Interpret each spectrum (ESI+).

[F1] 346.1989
ABUNDANT | 89.0598 [C4H9O2+]	185.0813 [C9H13O4+]
LESS ABUNDANT | 90.0632	133.0863 [C6H13O3+]	134.0895	153.0549 [C8H9O3+]	187.1081 [C8H15N2O3+]	328.2051
LOW ABUNDANCE | 70.0655 [C4H8N+]	72.0811 [C4H10N+]	85.0286 [C4H5O2+]	86.0966 [C5H12N+]	91.0640	107.0493 [C7H7O+]	114.0916 [C6H12NO+]	149.0963 [C10H13O+]	154.0629	170.0576	177.1127 [C8H17O4+]	178.1159	201.1241 [C9H17N2O3+]	329.2071
Ion C15H28N3O6+, likely [M+H]+ of C15H27N3O6; structure open. RT = 2.2 min

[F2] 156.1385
ABUNDANT | 112.1123 [C7H14N+ (loss of C2H4O)]	125.0029	128.1437 [C8H18N+ (loss of CO)]	156.1385 [precursor]
LESS ABUNDANT | 56.0501 [C3H6N+]	69.0703 [C5H9+ (loss of C4H9NO)]	71.0495 [C4H7O+ (loss of C5H11N)]	72.0447 [C3H6NO+ (loss of C6H12)]	93.0699 [C7H9+ (loss of C2H9NO)]	95.0857 [C7H11+ (loss of C2H7NO)]	97.0078	97.0650 [C6H9O+ (loss of C3H9N)]	106.9922	111.0807 [C7H11O+ (loss of C2H7N)]	112.0759 [C6H10NO+ (loss of C3H8)]	139.0757	143.0733
LOW ABUNDANCE | 55.0547 [C4H7+]	70.0655 [C4H8N+ (loss of C5H10O)]	72.0811 [C4H10N+ (loss of C5H8O)]	121.1014 [C9H13+ (loss of H2O + NH3)]	129.1470
The ion is C9H18NO+. RT = 2.1 min

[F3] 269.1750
ABUNDANT | 233.1538 [C15H21O2+ (loss of 2 H2O)]	269.1750 [precursor]
LESS ABUNDANT | 81.0701 [C6H9+]	93.0700 [C7H9+]	95.0856 [C7H11+]	107.0857 [C8H11+]	109.1014 [C8H13+]	119.0858 [C9H11+]	133.1015 [C10H13+]	135.0807 [C9H11O+]	151.1119	173.1328 [C13H17+ (loss of C2H8O4)]	175.1120 [C12H15O+ (loss of C3H10O3)]	179.1069	187.1486 [C14H19+ (loss of CH6O4)]	191.1434 [C13H19O+ (loss of C2H6O3)]	193.1228	205.1590 [C14H21O+ (loss of CH2O2 + H2O)]	215.1433 [C15H19O+ (loss of 3 H2O)]	251.1645 [C15H23O3+ (loss of H2O)]
LOW ABUNDANCE | 123.0807 [C8H11O+]	147.1171 [C11H15+]
Level 3: related to the [M+H]+ ion of Verrucarol, CC1=CC2OC3CC(O)C(C)(C2(CO)CC1)C31CO1, with +H2 (+2.0157 Da). Likely C15H24O4, observed as [M+H]+. The link is tentative. RT = 2.4 min

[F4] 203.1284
ABUNDANT | 83.0857 [C6H11+]
LESS ABUNDANT | 55.0548 [C4H7+]	57.0340 [C3H5O+]	69.0702 [C5H9+]	93.0699 [C7H9+]	111.0806 [C7H11O+ (loss of C3H8O3)]	203.1282 [precursor]
LOW ABUNDANCE | 55.0184	67.0546 [C5H7+]	81.0701 [C6H9+]	84.0891	87.0805	97.0286 [C5H5O2+]	109.0649 [C7H9O+ (loss of C3H10O3)]	123.0806 [C8H11O+ (loss of C2H8O3)]	129.0912 [C7H13O2+ (loss of C3H6O2)]	141.0913 [C8H13O2+ (loss of C2H6O2)]	146.0603	151.0754 [C9H11O2+ (loss of CH8O2)]	169.0861 [C9H13O3+ (loss of CH6O)]	187.0968	188.0709
The ion is C10H19O4+. RT = 2.2 min.
Possible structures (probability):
- O=C(CCCCCCO)OCC(O)CO as [M+H-H2O]+ (in silico) (11%)
- 2,3-dihydroxypropyl hept-4-enoate, CCC=CCCC(=O)OCC(O)CO as [M+H]+ (4%)
- not listed (85%)

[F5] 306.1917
ABUNDANT | 246.1702 [C12H24NO4+ (loss of C2H4O2)]	306.1918 [precursor]
LESS ABUNDANT | 132.0658 [C5H10NO3+]	210.1493 [C12H20NO2+ (loss of C2H8O4)]	228.1596 [C12H22NO3+ (loss of C2H6O3)]	252.1596 [C14H22NO3+ (loss of 3 H2O)]	270.1702 [C14H24NO4+ (loss of 2 H2O)]
LOW ABUNDANCE | 62.0605 [C2H8NO+]	70.0655 [C4H8N+]	84.0810 [C5H10N+]	86.0966 [C5H12N+]	96.0445 [C5H6NO+]	97.0650 [C6H9O+]	114.0553 [C5H8NO2+]	116.0709 [C5H10NO2+]	149.0965 [C10H13O+]	165.0371	207.1382 [C13H19O2+ (loss of CH9NO4)]	229.1632	243.1598 [C13H23O4+ (loss of CH5NO2)]	247.1736	288.1811 [C14H26NO5+ (loss of H2O)]
Ion C14H28NO6+, likely [M+H]+ of C14H27NO6; structure open. RT = 2.3 min

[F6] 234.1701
ABUNDANT | 156.1385 [C9H18NO+ (loss of C2H6O3)]	174.1492 [C9H20NO2+ (loss of C2H4O2)]	234.1702 [precursor]
LESS ABUNDANT | 132.0658 [C5H10NO3+]	216.1597 [C11H22NO3+ (loss of H2O)]
LOW ABUNDANCE | 62.0605 [C2H8NO+]	72.0447 [C3H6NO+]	95.0856 [C7H11+]	112.1123 [C7H14N+]	157.1418	172.1696	175.1525	198.1495 [C11H20NO2+ (loss of 2 H2O)]	217.1631
The ion is C11H24NO4+. RT = 2.1 min

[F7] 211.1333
ABUNDANT | 133.1015 [C10H13+ (loss of C2H6O3)]	151.1119 [C10H15O+ (piece *C1CCC(=O)C1CC=CCC)]
LESS ABUNDANT | 83.0857 [C6H11+]	99.0441	109.0650 [C7H9O+]	147.1170 [C11H15+ (loss of CH2O2 + H2O)]	153.0912	155.0704 [C8H11O3+ (piece *CC1C(=O)CCC1CC(=O)O)]	193.1228 [C12H17O2+ (loss of H2O)]	211.1330 [precursor]
LOW ABUNDANCE | 69.0703 [C5H9+ (piece *CC=CCC)]	81.0701 [C6H9+]	91.0543 [C7H7+]	93.0699 [C7H9+]	95.0492 [C6H7O+]	105.0700 [C8H9+]	107.0857 [C8H11+]	119.0857 [C9H11+ (loss of C3H8O3)]	131.0859 [C10H11+ (loss of C2H8O3)]	134.1048	149.0599	175.1119 [C12H15O+ (loss of 2 H2O)]
Jasmonic acid, C12H18O3, [M+H]+, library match (level 2). SMILES CCC=CCC1C(=O)CCC1CC(=O)O. RT = 2.5 min

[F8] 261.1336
ABUNDANT | 123.0807 [C8H11O+]
LESS ABUNDANT | 81.0701 [C6H9+]	95.0856 [C7H11+]	141.0913 [C8H13O2+]	151.0756 [C9H11O2+]	169.0861 [C9H13O3+ (loss of C3H8O3)]	187.0968 [C9H15O4+ (loss of C3H6O2)]	243.1229 [C12H19O5+ (loss of H2O)]
LOW ABUNDANCE | 79.0544 [C6H7+]	105.0701 [C8H9+]	109.0650 [C7H9O+]	116.0708	120.0810	124.0840	125.0600	152.0789	225.1124	244.1261
Ion C12H21O6+, likely [M+H]+ of C12H20O6; structure open. RT = 2.4 min

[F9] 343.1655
ABUNDANT | 96.0445 [C5H6NO+]	343.1654 [precursor]
LESS ABUNDANT | 120.0811 [C8H10N+]	146.0603 [C9H8NO+]	166.0865 [C9H12NO2+]
LOW ABUNDANCE | 55.0547	70.0655 [C4H8N+]	72.0810 [C4H10N+]	83.0493 [C5H7O+]	86.0966 [C5H12N+]	89.0598	97.0480	116.0709	133.0862	159.0442 [C10H7O2+]	163.0754	183.1495	185.1652	192.0659 [C10H10NO3+]	205.0499	229.1551
Ion C19H23N2O4+, likely [M+H]+ of C19H22N2O4; structure open. Likely class: Carboxylic acids and derivatives. RT = 2.6 min

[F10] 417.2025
ABUNDANT | 236.1284 [C13H18NO3+]	253.1549 [C13H21N2O3+]
LESS ABUNDANT | 72.0811 [C4H10N+]	123.0443 [C7H7O2+]	165.0549 [C9H9O3+]	417.2024 [precursor]
LOW ABUNDANCE | 86.0966 [C5H12N+]	180.1022	235.1442 [C13H19N2O2+]	237.1318	254.1584
Ion C22H29N2O6+, likely [M+H]+ of C22H28N2O6; structure open. Likely class: Phenols. RT = 2.7 min.
Possible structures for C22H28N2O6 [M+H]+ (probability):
- O=C(CCc1ccc(O)c(O)c1)NCCCCNC(=O)CCc1ccc(O)c(O)c1 (in silico) (20%)
- O=C(CCc1ccc(O)cc1O)NCCCCNC(=O)CCc1ccc(O)cc1O (4%)
- not listed (76%)

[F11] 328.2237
ABUNDANT | 70.0655 [C4H8N+]
LESS ABUNDANT | 72.0811 [C4H10N+]	86.0966 [C5H12N+]	116.0708 [C5H10NO2+]	118.0865 [C5H12NO2+]	169.1336 [C9H17N2O+]	183.1494 [C10H19N2O+]	215.1393 [C10H19N2O3+]	312.2170
LOW ABUNDANCE | 69.0339 [C4H5O+]	84.0810 [C5H10N+]	89.0598	109.0650 [C7H9O+]	123.0805 [C8H11O+]	141.0663 [C6H9N2O2+]	149.0963 [C10H13O+]	154.0866 [C8H12NO2+]	167.0703 [C9H11O3+]	197.1290 [C10H17N2O2+]	211.1446 [C11H19N2O2+]	294.2063	328.2226 [precursor]
Ion C16H30N3O4+, likely [M+H]+ of C16H29N3O4; structure open. RT = 2.4 min

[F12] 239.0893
ABUNDANT | 89.0598 [C4H9O2+]	239.0894 [precursor]
LESS ABUNDANT | 93.0701 [C7H9+]	99.0443 [C5H7O2+]	109.0652 [C7H9O+]	111.0808 [C7H11O+]	121.0650 [C8H9O+]	123.0807 [C8H11O+]	133.0862 [C6H13O3+]	136.0764	137.0966 [C9H13O+]	163.0756 [C10H11O2+ (loss of H5NaO3)]	180.0484	181.0503	193.0842 [C9H14NaO3+ (loss of CH2O2)]	194.1185	217.0389	221.1293	222.0589	223.0609
LOW ABUNDANCE | 95.0494 [C6H7O+]	153.0916 [C9H13O2+ (loss of CH3NaO3)]
The ion is C10H16NaO5+. This ion alone may not settle the call. RT = 2.2 min

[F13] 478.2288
ABUNDANT | 97.0285 [C5H5O2+]	107.0493 [C7H7O+]	115.0392 [C5H7O3+]	133.0499 [C5H9O4+]
LESS ABUNDANT | 69.0338 [C4H5O+]	85.0286 [C4H5O2+]	87.0442 [C4H7O2+]	149.0600 [C9H9O2+]	149.0964 [C10H13O+]	150.0763 [C5H12NO4+]	173.0964 [C12H13O+]	245.1174 [C15H17O3+]
LOW ABUNDANCE | 57.0340 [C3H5O+]	116.0426	127.0393 [C6H7O3+]	131.0495 [C9H7O+]	145.0498 [C6H9O4+]	173.0601 [C11H9O2+]	185.0965 [C13H13O+]	191.1070 [C12H15O2+]	203.0708 [C12H11O3+]	215.1068 [C14H15O2+]
C21H32O11, [M+NH4]+, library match (level 2). SMILES CC(CCc1ccc(O)cc1)OC1OC(COC2OCC(O)(CO)C2O)C(O)C(O)C1O No standard was run, so an isomer is possible. RT = 2.6 min

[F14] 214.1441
ABUNDANT | 95.0856 [C7H11+]	165.0548	179.1069 [C11H15O2+ (loss of H2O + NH3)]	196.1337 [C11H18NO2+ (loss of H2O)]	214.1441 [precursor]
LESS ABUNDANT | 81.0701 [C6H9+]	93.0700 [C7H9+]	97.0649 [C6H9O+]	101.0598 [C5H9O2+]	107.0856 [C8H11+]	109.0650 [C7H9O+]	111.0807 [C7H11O+]	119.0858 [C9H11+ (loss of C2H9NO3)]	123.0807 [C8H11O+ (loss of C3H9NO2)]	133.1016 [C10H13+ (loss of CH7NO3)]	137.0964 [C9H13O+ (loss of C2H7NO2)]	141.0550 [C7H9O3+ (loss of C4H11N)]	151.1120 [C10H15O+ (loss of CH5NO2)]	155.0704 [C8H11O3+ (loss of C3H9N)]	155.1068 [C9H15O2+ (loss of C2H5NO)]	196.0975	197.1177 [C11H17O3+ (loss of NH3)]
The ion is C11H20NO3+. RT = 2.5 min

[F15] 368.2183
ABUNDANT | 182.0817 [C9H12NO3+]
LESS ABUNDANT | 164.0708 [C9H10NO2+]
LOW ABUNDANCE | 124.0760 [C7H10NO+]	163.0391	165.0742	183.0850
Level 4: C18H29N3O5 | [M+H]+. RT = 2.7 min

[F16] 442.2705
ABUNDANT | 72.0811 [C4H10N+]	206.1179 [C12H16NO2+]
LESS ABUNDANT | 70.0656 [C4H8N+]	86.0966 [C5H12N+]	107.0492 [C7H7O+]	116.0708 [C5H10NO2+]	205.1337 [C12H17N2O+]	442.2716 [precursor]
LOW ABUNDANCE | 81.0338 [C5H5O+]	84.0809 [C5H10N+]	112.1123 [C7H14N+]	120.0810	136.0762 [C8H10NO+]	149.0601 [C9H9O2+]	197.0923 [C9H13N2O3+]	207.1213	220.1337 [C13H18NO2+]	251.1027 [C12H15N2O4+]	276.2071 [C16H26N3O+]	277.1913 [C16H25N2O2+]	294.2178 [C16H28N3O2+]	425.2439 [C25H33N2O4+ (loss of NH3)]
Ion C25H36N3O4+, likely [M+H]+ of C25H35N3O4; structure open. RT = 2.7 min.
Possible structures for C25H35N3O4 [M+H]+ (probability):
- NCCCCN(CCCNC(=O)CCc1ccc(O)cc1)C(=O)CCc1ccc(O)cc1 (in silico) (17%)
- O=C(CCc1ccc(O)cc1)NCCCCNCCCNC(=O)CCc1ccc(O)cc1 (in silico) (3%)
- not listed (80%)

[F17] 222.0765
ABUNDANT | 162.0551 [C9H8NO2+ (loss of C2H4O2)]
LESS ABUNDANT | 58.0657 [C3H8N+]	119.0495 [C8H7O+]	178.1230
LOW ABUNDANCE | 71.0495 [C4H7O+]	81.0702 [C6H9+]	85.0650 [C5H9O+]	91.0543 [C7H7+]	93.0700 [C7H9+]	109.0649 [C7H9O+]	133.1015	135.0444 [C8H7O2+ (loss of C3H5NO2)]	137.0601 [C8H9O2+ (loss of C3H3NO2)]	151.1118	163.0391	163.0584	163.1120	165.0547 [C9H9O3+ (loss of C2H3NO)]	169.1226	187.1332	190.0502 [C10H8NO3+ (loss of CH4O)]	222.0765 [precursor]
Tentative composition C11H12NO4+. RT = 2.8 min

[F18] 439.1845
ABUNDANT | 439.1842 [precursor]
LOW ABUNDANCE | 70.0655 [C4H8N+]	72.0811 [C4H10N+]	81.0337 [C5H5O+]	81.0703 [C6H9+]	84.0447 [C4H6NO+]	84.0809 [C5H10N+]	85.0286 [C4H5O2+]	86.0966 [C5H12N+]	95.0492 [C6H7O+]	107.0856 [C8H11+]	116.0707 [C5H10NO2+]	120.0812 [C8H10N+]	124.0761 [C7H10NO+]	139.1122 [C9H15O+]	166.0864 [C9H12NO2+]	184.0738 [C10H11NNaO+]	213.1239 [C10H17N2O3+]	249.1123 [C14H17O4+]	251.0896 [C11H16NaO5+]	277.1176	316.1551 [C18H22NO4+]
Ion C22H28N2NaO6+, likely [M+Na]+ of C22H28N2O6; structure open. This ion alone may not settle the call. RT = 2.7 min

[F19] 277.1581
ABUNDANT | 118.0687 [C5H12NS+]
LESS ABUNDANT | 70.0655 [C4H8N+]	277.1575 [precursor]
LOW ABUNDANCE | 61.0111	93.0700	95.0492	99.0442 [C5H7O2+]	101.0599 [C5H9O2+]	109.0650	115.0756	119.0721	123.0808 [C8H11O+]	139.0757 [C8H11O2+]	143.1070	149.0963	165.0915	167.0703	183.1024 [C10H15O3+ (loss of C2H10N2S)]	207.1020	241.1071	243.1228	261.1236
Ion C12H25N2O3S+, likely [M+H]+ of C12H24N2O3S; structure open. RT = 2.2 min

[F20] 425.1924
ABUNDANT | 116.0708 [C5H10NO2+]	264.1232 [C14H18NO4+]	341.1498 [C19H21N2O4+ (loss of CH8O4)]	389.1710 [C20H25N2O6+ (loss of 2 H2O)]
LESS ABUNDANT | 70.0655 [C4H8N+]	120.0810 [C8H10N+]	198.0918 [C13H12NO+]	246.1127 [C14H16NO3+]	263.1392 [C14H19N2O3+]	342.1534	390.1747	407.1819 [C20H27N2O7+ (loss of H2O)]
LOW ABUNDANCE | 91.0543 [C7H7+]	114.0552 [C5H8NO2+]	132.0811 [C9H10N+]	162.0916 [C10H12NO+]	171.0807 [C12H11O+]	202.0867 [C12H12NO2+]	228.1021 [C14H14NO2+]	244.0969 [C14H14NO3+]	265.1268	371.1605 [C20H23N2O5+ (loss of 3 H2O)]
Ion C20H29N2O8+, likely [M+H]+ of C20H28N2O8; structure open. RT = 2.4 min.
Possible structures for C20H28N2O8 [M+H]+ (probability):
- O=C(CNC(Cc1ccccc1)C(=O)N1CCCC1C(=O)O)C(O)C(O)C(O)CO (in silico) (13%)
- O=C(O)C1CCCN1C(=O)C(Cc1ccccc1)NCC1(O)OC(CO)C(O)C1O (in silico) (4%)
- not listed (83%)

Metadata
Source: Homo sapiens
Instrument: Q Exactive
Study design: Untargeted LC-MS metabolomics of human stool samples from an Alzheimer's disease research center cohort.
Sample metadata: material: stool
Study: U19 Stanford ADRC Samples
Accession: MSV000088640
